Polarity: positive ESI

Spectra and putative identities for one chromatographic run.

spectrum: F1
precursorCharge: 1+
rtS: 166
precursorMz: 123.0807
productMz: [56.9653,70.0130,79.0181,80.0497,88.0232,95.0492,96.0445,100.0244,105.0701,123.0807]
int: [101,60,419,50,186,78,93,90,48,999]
C8H11O+; most likely C8H10O as [M+H]+. No structure assigned.
Peak formulas, by exact mass: 79.0181 = C5H3O+ (loss of C3H8); 95.0492 = C6H7O+ (loss of C2H4); 105.0701 = C8H9+ (loss of H2O); 123.0807 = C8H11O+ precursor

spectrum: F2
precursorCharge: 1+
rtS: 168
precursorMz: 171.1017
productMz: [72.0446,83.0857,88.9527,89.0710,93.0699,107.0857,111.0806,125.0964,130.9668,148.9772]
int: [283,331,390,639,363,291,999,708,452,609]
C9H15O3+; most likely C9H14O3 as [M+H]+. No structure assigned.
Peak formulas, by exact mass: 83.0857 = C6H11+ (loss of C3H4O3); 93.0699 = C7H9+ (loss of C2H6O3); 107.0857 = C8H11+ (loss of CH2O2 + H2O); 111.0806 = C7H11O+ (loss of C2H4O2); 125.0964 = C8H13O+ (loss of CH2O2)

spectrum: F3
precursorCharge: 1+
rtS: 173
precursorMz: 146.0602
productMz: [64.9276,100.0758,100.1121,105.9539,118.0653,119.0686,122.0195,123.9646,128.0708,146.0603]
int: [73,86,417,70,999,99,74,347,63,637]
The ion is C9H8NO+.
Peak formulas, by exact mass: 118.0653 = C8H8N+ (loss of CO); 146.0603 = C9H8NO+ precursor

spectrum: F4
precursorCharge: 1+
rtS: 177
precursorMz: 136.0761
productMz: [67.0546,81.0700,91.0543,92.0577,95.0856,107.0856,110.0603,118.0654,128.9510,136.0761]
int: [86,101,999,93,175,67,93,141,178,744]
The ion is C8H10NO+.
Peak formulas, by exact mass: 67.0546 = C5H7+ (loss of C3H3NO); 81.0700 = C6H9+ (loss of C2HNO); 91.0543 = C7H7+ (loss of CH3NO); 110.0603 = C6H8NO+ (loss of C2H2); 118.0654 = C8H8N+ (loss of H2O); 136.0761 = C8H10NO+ precursor

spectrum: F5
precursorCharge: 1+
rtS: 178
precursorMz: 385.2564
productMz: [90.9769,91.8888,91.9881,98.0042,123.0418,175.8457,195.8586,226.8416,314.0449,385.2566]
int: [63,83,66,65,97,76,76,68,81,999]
Unknown.

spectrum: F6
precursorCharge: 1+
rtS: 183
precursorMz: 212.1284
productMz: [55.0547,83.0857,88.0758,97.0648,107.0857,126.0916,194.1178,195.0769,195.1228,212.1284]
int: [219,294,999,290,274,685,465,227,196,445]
The ion is C11H18NO3+.
Peak formulas, by exact mass: 55.0547 = C4H7+ (loss of C7H11NO3); 83.0857 = C6H11+ (loss of C5H7NO3); 88.0758 = C4H10NO+ (loss of C7H8O2); 97.0648 = C6H9O+ (loss of C5H9NO2); 107.0857 = C8H11+ (loss of C3H7NO3); 126.0916 = C7H12NO+ (loss of C4H6O2); 194.1178 = C11H16NO2+ (loss of H2O); 212.1284 = C11H18NO3+ precursor

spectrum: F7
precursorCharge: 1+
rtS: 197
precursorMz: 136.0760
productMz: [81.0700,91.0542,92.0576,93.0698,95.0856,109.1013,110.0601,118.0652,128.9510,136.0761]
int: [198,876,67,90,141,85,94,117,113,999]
The ion is C8H10NO+.
Peak formulas, by exact mass: 81.0700 = C6H9+ (loss of C2HNO); 91.0542 = C7H7+ (loss of CH3NO); 93.0698 = C7H9+ (loss of HNCO); 110.0601 = C6H8NO+ (loss of C2H2); 118.0652 = C8H8N+ (loss of H2O); 136.0761 = C8H10NO+ precursor

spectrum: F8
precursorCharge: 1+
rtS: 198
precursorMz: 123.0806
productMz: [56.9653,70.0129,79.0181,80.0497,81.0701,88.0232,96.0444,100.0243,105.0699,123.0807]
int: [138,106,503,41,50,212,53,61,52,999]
C8H11O+; most likely C8H10O as [M+H]+. No structure assigned.
Peak formulas, by exact mass: 79.0181 = C5H3O+ (loss of C3H8); 81.0701 = C6H9+ (loss of C2H2O); 105.0699 = C8H9+ (loss of H2O); 123.0807 = C8H11O+ precursor

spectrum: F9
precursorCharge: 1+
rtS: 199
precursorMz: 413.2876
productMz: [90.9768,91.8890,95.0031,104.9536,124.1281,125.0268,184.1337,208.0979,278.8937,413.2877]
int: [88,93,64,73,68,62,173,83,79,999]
Not annotated.

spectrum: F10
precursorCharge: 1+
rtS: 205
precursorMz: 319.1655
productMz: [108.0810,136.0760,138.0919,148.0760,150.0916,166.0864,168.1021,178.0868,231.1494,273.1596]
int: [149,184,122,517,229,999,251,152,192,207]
C17H23N2O4+; most likely C17H22N2O4 as [M+H]+. No structure assigned.
Peak formulas, by exact mass: 108.0810 = C7H10N+; 136.0760 = C8H10NO+ (loss of C9H13NO3); 138.0919 = C8H12NO+ (loss of C9H11NO3); 148.0760 = C9H10NO+ (loss of C8H13NO3); 150.0916 = C9H12NO+ (loss of C8H11NO3); 166.0864 = C9H12NO2+ (loss of C8H11NO2); 168.1021 = C9H14NO2+ (loss of C8H9NO2); 178.0868 = C10H12NO2+ (loss of C7H11NO2); 231.1494 = C14H19N2O+ (loss of C3H4O3); 273.1596 = C16H21N2O2+ (loss of CH2O2)

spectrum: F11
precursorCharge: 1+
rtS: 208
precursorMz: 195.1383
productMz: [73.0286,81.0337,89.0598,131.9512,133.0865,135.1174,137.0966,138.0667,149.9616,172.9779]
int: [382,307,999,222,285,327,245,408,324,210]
C12H19O2+; most likely C12H18O2 as [M+H]+. No structure assigned.
Peak formulas, by exact mass: 73.0286 = C3H5O2+ (loss of C9H14); 81.0337 = C5H5O+ (loss of C7H14O); 135.1174 = C10H15+ (loss of C2H4O2); 137.0966 = C9H13O+ (loss of C3H6O)

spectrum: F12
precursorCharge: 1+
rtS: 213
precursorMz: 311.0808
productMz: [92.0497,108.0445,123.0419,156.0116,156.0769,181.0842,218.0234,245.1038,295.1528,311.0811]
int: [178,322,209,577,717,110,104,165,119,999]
Level 3: C12H14N4O4S | [M+H]+ | Sulfadimethoxine or isomer | COc1cc(NS(=O)(=O)c2ccc(N)cc2)nc(OC)n1 Alternative with the same formula: Sulfadoxine (COc1ncnc(NS(=O)(=O)c2ccc(N)cc2)c1OC). Belongs to Benzenoids / Benzene and substituted derivatives.
Peak formulas, by exact mass: 92.0497 = C6H6N+; 108.0445 = C6H6NO+; 156.0116 = C6H6NO2S+ (loss of C6H9N3O2); 156.0769 = C6H10N3O2+ (loss of C6H5NO2S); 218.0234 = C6H8N3O4S+ (loss of C6H7N); 245.1038 = C12H13N4O2+ (loss of H2O2S); 311.0811 = C12H15N4O4S+ precursor

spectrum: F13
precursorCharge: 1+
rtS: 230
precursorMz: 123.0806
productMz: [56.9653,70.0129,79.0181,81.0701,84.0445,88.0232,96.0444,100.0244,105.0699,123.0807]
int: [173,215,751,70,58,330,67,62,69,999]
C8H11O+; most likely C8H10O as [M+H]+. No structure assigned.
Peak formulas, by exact mass: 79.0181 = C5H3O+ (loss of C3H8); 81.0701 = C6H9+ (loss of C2H2O); 105.0699 = C8H9+ (loss of H2O); 123.0807 = C8H11O+ precursor

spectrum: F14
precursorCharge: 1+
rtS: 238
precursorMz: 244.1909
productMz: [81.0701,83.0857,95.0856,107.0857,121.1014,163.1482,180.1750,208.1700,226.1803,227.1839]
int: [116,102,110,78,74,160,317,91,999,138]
C13H26NO3+; most likely C13H25NO3 as [M+H]+. No structure assigned.
Peak formulas, by exact mass: 81.0701 = C6H9+ (loss of C7H17NO3); 83.0857 = C6H11+ (loss of C7H15NO3); 95.0856 = C7H11+ (loss of C6H15NO3); 107.0857 = C8H11+ (loss of C5H15NO3); 121.1014 = C9H13+ (loss of C4H13NO3); 163.1482 = C12H19+ (loss of CH7NO3); 180.1750 = C12H22N+ (loss of CH2O2 + H2O); 208.1700 = C13H22NO+ (loss of 2 H2O); 226.1803 = C13H24NO2+ (loss of H2O)
Chance of each structure for C13H25NO3 [M+H]+: 13-amino-13-oxotridecanoic acid, NC(=O)CCCCCCCCCCCC(=O)O (in silico) 0.21; something else 0.79

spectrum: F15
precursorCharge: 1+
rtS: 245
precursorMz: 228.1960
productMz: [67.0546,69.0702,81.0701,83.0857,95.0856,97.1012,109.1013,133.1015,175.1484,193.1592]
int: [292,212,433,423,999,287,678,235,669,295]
The ion is C13H26NO2+. Class: Fatty Acyls.
Peak formulas, by exact mass: 67.0546 = C5H7+ (loss of C8H19NO2); 69.0702 = C5H9+ (loss of C8H17NO2); 81.0701 = C6H9+ (loss of C7H17NO2); 83.0857 = C6H11+ (loss of C7H15NO2); 95.0856 = C7H11+ (loss of C6H15NO2); 97.1012 = C7H13+ (loss of C6H13NO2); 109.1013 = C8H13+ (loss of C5H13NO2); 133.1015 = C10H13+ (loss of C3H13NO2); 175.1484 = C13H19+ (loss of 2 H2O + NH3); 193.1592 = C13H21O+ (loss of H2O + NH3)

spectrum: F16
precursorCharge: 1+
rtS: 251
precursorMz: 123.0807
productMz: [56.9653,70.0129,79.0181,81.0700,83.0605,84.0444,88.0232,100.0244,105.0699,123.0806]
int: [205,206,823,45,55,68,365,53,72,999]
C8H11O+; most likely C8H10O as [M+H]+. No structure assigned.
Peak formulas, by exact mass: 79.0181 = C5H3O+ (loss of C3H8); 81.0700 = C6H9+ (loss of C2H2O); 105.0699 = C8H9+ (loss of H2O); 123.0806 = C8H11O+ precursor

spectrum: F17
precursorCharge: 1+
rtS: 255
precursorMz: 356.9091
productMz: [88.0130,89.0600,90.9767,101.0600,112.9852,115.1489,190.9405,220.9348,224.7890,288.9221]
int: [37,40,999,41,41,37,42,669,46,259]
No confident match or formula.

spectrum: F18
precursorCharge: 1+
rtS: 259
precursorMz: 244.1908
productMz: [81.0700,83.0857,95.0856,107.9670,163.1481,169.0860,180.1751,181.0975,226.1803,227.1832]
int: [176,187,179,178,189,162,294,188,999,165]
C13H26NO3+; most likely C13H25NO3 as [M+H]+. No structure assigned. Class: Fatty Acyls.
Peak formulas, by exact mass: 81.0700 = C6H9+ (loss of C7H17NO3); 83.0857 = C6H11+ (loss of C7H15NO3); 95.0856 = C7H11+ (loss of C6H15NO3); 163.1481 = C12H19+ (loss of CH7NO3); 180.1751 = C12H22N+ (loss of CH2O2 + H2O); 226.1803 = C13H24NO2+ (loss of H2O)
Chance of each structure for C13H25NO3 [M+H]+: 13-amino-13-oxotridecanoic acid, NC(=O)CCCCCCCCCCCC(=O)O (in silico) 0.21; something else 0.79

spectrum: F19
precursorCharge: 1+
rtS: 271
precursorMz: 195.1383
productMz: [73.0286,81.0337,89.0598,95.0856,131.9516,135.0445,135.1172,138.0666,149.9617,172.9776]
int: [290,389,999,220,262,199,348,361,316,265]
C12H19O2+; most likely C12H18O2 as [M+H]+. No structure assigned.
Peak formulas, by exact mass: 73.0286 = C3H5O2+ (loss of C9H14); 81.0337 = C5H5O+ (loss of C7H14O); 95.0856 = C7H11+ (loss of C5H8O2); 135.1172 = C10H15+ (loss of C2H4O2)

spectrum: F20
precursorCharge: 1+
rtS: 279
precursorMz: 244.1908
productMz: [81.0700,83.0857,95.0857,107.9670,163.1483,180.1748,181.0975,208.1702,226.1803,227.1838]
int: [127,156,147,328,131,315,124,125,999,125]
C13H26NO3+; most likely C13H25NO3 as [M+H]+. No structure assigned.
Peak formulas, by exact mass: 81.0700 = C6H9+ (loss of C7H17NO3); 83.0857 = C6H11+ (loss of C7H15NO3); 95.0857 = C7H11+ (loss of C6H15NO3); 163.1483 = C12H19+ (loss of CH7NO3); 180.1748 = C12H22N+ (loss of CH2O2 + H2O); 208.1702 = C13H22NO+ (loss of 2 H2O); 226.1803 = C13H24NO2+ (loss of H2O)
Chance of each structure for C13H25NO3 [M+H]+: 13-amino-13-oxotridecanoic acid, NC(=O)CCCCCCCCCCCC(=O)O (in silico) 0.13; N-Undecanoylglycine, CCCCCCCCCCC(=O)NCC(=O)O 0.05; something else 0.82
